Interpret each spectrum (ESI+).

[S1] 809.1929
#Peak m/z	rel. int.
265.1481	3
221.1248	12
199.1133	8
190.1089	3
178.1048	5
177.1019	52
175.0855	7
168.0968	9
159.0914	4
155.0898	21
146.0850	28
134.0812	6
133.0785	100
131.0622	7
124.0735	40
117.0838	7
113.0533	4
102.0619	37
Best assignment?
Not annotated. RT = 384 s

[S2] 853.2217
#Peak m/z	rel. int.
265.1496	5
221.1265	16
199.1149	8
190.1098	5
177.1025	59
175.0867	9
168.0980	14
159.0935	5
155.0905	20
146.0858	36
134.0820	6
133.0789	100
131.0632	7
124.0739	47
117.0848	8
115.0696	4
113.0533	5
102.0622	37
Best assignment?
No confident match or formula. RT = 389 s

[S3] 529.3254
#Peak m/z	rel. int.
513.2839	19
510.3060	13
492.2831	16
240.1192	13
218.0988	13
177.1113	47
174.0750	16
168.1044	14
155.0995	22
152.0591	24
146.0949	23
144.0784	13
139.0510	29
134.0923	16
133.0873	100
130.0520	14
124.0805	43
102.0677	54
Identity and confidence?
No confident match or formula. RT = 404 s

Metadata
Organisms in the study include: Homo sapiens, Rattus norvegicus
MS platform: maXis
Preparation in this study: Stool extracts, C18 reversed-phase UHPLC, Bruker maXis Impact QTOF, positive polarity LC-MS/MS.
Material: stool
Method: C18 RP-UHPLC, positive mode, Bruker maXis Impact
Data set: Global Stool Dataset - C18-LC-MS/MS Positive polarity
